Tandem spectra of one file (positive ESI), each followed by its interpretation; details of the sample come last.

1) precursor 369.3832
100.1115 / 94 (C6H14N+)
243.2044 / 86
264.0858 / 38
265.1365 / 53
265.9353 / 42
285.1099 / 103
323.9411 / 85
324.3242 / 523 (C21H42NO+)
325.3256 / 47
345.1995 / 60
367.2545 / 80
369.3837 / 999 (C23H49N2O+ (precursor))
C23H49N2O+; most likely C23H48N2O as [M+H]+. No structure assigned. Retention time: 379 s.
Candidates for C23H48N2O [M+H]+, with the chance of each: Stearamidopropyl dimethylamine, CCCCCCCCCCCCCCCCCC(=O)NCCCN(C)C: 49% | N-[3-(dimethylamino)propyl]-16-methylheptadecanamide, CC(C)CCCCCCCCCCCCCCC(=O)NCCCN(C)C: 21% | N-[1-(dimethylamino)propan-2-yl]octadecanamide, CCCCCCCCCCCCCCCCCC(=O)NC(C)CN(C)C: 5% | other: 25%

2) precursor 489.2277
83.0489 / 66 (C5H7O+)
99.0437 / 73 (C5H7O2+)
105.0694 / 999 (C8H9+)
106.0706 / 109
119.0519 / 286
129.0515 / 80
132.0882 / 78
137.0573 / 57
143.0804 / 56
163.0758 / 63 (C10H11O2+)
175.1418 / 67
187.0966 / 61 (C9H15O4+)
189.0005 / 61
229.0887 / 87
230.0934 / 62
233.0351 / 47
249.1096 / 204
257.1762 / 71 (C14H25O4+)
271.2316 / 48
294.1185 / 52
369.1601 / 51
388.2727 / 56
412.2929 / 50
470.3808 / 83
487.3217 / 61
487.3649 / 180
487.4057 / 84
489.2209 / 188 (C30H33O6+ (precursor))
The ion is C30H33O6+. This ion alone may not settle the call. Retention time: 412 s.

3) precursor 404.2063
105.0694 / 996 (C8H9+)
106.0745 / 63
111.0450 / 133 (C6H7O2+)
121.0626 / 354
122.0660 / 78
129.0555 / 121 (C6H9O3+)
147.0676 / 52
246.9288 / 44
267.1229 / 333 (C14H19O5+)
268.1210 / 73
281.0973 / 53
386.1630 / 44
387.1805 / 999 (C22H27O6+)
388.1835 / 130
C22H30NO6+; most likely C22H26O6 as [M+NH4]+. No structure assigned. Retention time: 290 s.
Candidates for C22H26O6 [M+NH4]+, with the chance of each: Cc1ccc(C2OC3COC(c4ccc(C)cc4)OC3C(C(O)CO)O2)cc1: 47% | Cc1cccc(C2OC3COC(c4cccc(C)c4)OC3C(C(O)CO)O2)c1: 6% | Cc1ccccc1C1OC2COC(c3ccccc3C)OC2C(C(O)CO)O1: 5% | Cc1ccc(C2OCC(C3OC(c4ccc(C)cc4)OC3C(O)CO)O2)cc1: 4% | other: 38%

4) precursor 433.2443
97.1007 / 109 (C7H13+)
123.1130 / 85
125.0949 / 130 (C8H13O+)
167.0679 / 59
171.1046 / 92
172.1067 / 92
187.0039 / 103
189.1114 / 356 (C9H17O4+)
189.8406 / 41
190.1107 / 46
227.1283 / 985 (C12H19O4+)
228.1304 / 56
245.1375 / 506 (C12H21O5+)
246.1411 / 103
259.1594 / 74
349.9351 / 51
375.0598 / 54
381.2138 / 46 (C17H33O9+)
385.0730 / 41
385.2026 / 62
397.2184 / 286
398.2282 / 47
415.2332 / 999 (C21H35O8+)
416.2396 / 231
417.2478 / 71
Best ion formula, uncertain: C21H37O9+. Retention time: 267 s.

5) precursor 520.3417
104.1061 / 648 (C5H14NO+)
124.9976 / 132
165.1256 / 333
175.0932 / 300
184.0748 / 699 (C12H10NO+)
239.2333 / 267
295.1568 / 234
295.9144 / 146
315.1795 / 172
320.1689 / 44
343.2400 / 176 (C19H36O3P+)
354.1786 / 194
358.1807 / 55
387.1576 / 176
404.8140 / 139
405.1832 / 190
419.2032 / 146
423.1698 / 128
433.2431 / 117
439.2876 / 351 (C24H42NO4P+•)
481.1617 / 121
520.3420 / 999 (C26H51NO7P+ (precursor))
Lipid: LPC 18:2 (C26H50NO7P, [M+H]+). Retention time: 344 s.

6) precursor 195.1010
95.0494 / 325 (C6H7O+)
123.0876 / 223
138.0605 / 132
167.0703 / 474 (C9H11O3+)
177.1064 / 129
195.0997 / 999 (C11H15O3+ (precursor))
C11H15O3+; most likely C11H14O3 as [M+H]+. No structure assigned. Retention time: 313 s.
Candidates for C11H14O3 [M+H]+, with the chance of each: Ethyl 4-ethoxybenzoate, CCOC(=O)c1ccc(OCC)cc1: 47% | ethyl 3-ethoxybenzoate, CCOC(=O)c1cccc(OCC)c1: 7% | 6-ethyl-4-hydroxy-5-methyl-3-prop-2-enylpyran-2-one, C=CCc1c(O)c(C)c(CC)oc1=O: 6% | other: 40%

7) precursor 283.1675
99.0443 / 140 (C5H7O2+)
107.0483 / 521 (C7H7O+)
124.0336 / 22
133.0626 / 92
161.1017 / 99
189.1284 / 278 (C13H17O+)
190.1365 / 59 (C13H18O+•)
241.1127 / 69
249.2102 / 86
261.2381 / 52
283.1701 / 999 (C19H23O2+ (precursor))
The ion is C19H23O2+. Retention time: 268 s.
Candidates for C19H24O3 [M+H-H2O]+, with the chance of each: Centrolobol, Oc1ccc(CCCCC(O)CCc2ccc(O)cc2)cc1: 10% | other: 90%

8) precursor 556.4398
89.0622 / 44
97.1002 / 41 (C7H13+)
111.0807 / 48 (C7H11O+)
133.0839 / 238
177.1103 / 129
179.1153 / 30
221.1572 / 35
227.1306 / 35
257.2410 / 65
258.2544 / 29
301.2722 / 42 (C18H37O3+)
354.2101 / 36
371.0985 / 29
371.2213 / 78
417.7899 / 26
495.3785 / 40
497.3734 / 27
539.4129 / 645 (C28H59O9+)
540.4095 / 128 (C27H58NO9+)
541.4214 / 80
554.4288 / 28
556.4383 / 999 (C28H62NO9+ (precursor))
C28H62NO9+; most likely C28H58O9 as [M+NH4]+. No structure assigned. Class: Organooxygen compounds. Retention time: 394 s.
Candidates for C28H58O9 [M+NH4]+, with the chance of each: Octaethylene glycol monododecyl ether, CCCCCCCCCCCCOCCOCCOCCOCCOCCOCCOCCOCCO: 46% | other: 54%

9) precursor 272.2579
165.0222 / 135
176.9701 / 163
191.1799 / 99 (C14H23+)
220.0264 / 111
227.1297 / 76
230.1362 / 104
231.1706 / 80
250.0955 / 76
251.0984 / 92
254.2480 / 786 (C16H32NO+)
255.2631 / 99
272.2602 / 999 (C16H34NO2+ (precursor))
The ion is C16H34NO2+. Retention time: 290 s.

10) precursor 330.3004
98.0676 / 62
123.1190 / 190
131.0862 / 193 (C10H11+)
183.0790 / 126
218.0465 / 223
264.2694 / 47 (C18H34N+)
265.2807 / 114
266.2462 / 149 (C17H32NO+)
282.2799 / 123 (C18H36NO+)
292.3208 / 152
293.2037 / 205
293.8922 / 97
294.2780 / 999 (C19H36NO+)
295.1154 / 50
295.2858 / 275
311.2029 / 100
312.2960 / 504
313.2991 / 185
330.2998 / 243 (C19H40NO3+ (precursor))
The ion is C19H40NO3+. Retention time: 309 s.

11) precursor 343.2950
240.2311 / 999 (C15H30NO+)
241.2345 / 129
343.2944 / 177 (C19H39N2O3+ (precursor))
The ion is C19H39N2O3+. Class: Carboxylic acids and derivatives. Retention time: 283 s.

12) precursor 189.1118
125.0957 / 322 (C8H13O+)
126.1035 / 226
147.1293 / 63
153.0844 / 34
171.1027 / 163 (C9H15O3+)
172.1090 / 209
183.1213 / 86
189.1123 / 999 (C9H17O4+ (precursor))
C9H17O4+; most likely C9H16O4 as [M+H]+. No structure assigned. Retention time: 194 s.
Candidates for C9H16O4 [M+H]+, with the chance of each: Azelaic acid, O=C(O)CCCCCCCC(=O)O: 34% | other: 66%

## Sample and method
Organism: Homo sapiens
Instrument: maXis
Preparation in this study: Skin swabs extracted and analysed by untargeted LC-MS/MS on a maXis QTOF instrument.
Run details: clinical group: healthy; material: skin swab
Study: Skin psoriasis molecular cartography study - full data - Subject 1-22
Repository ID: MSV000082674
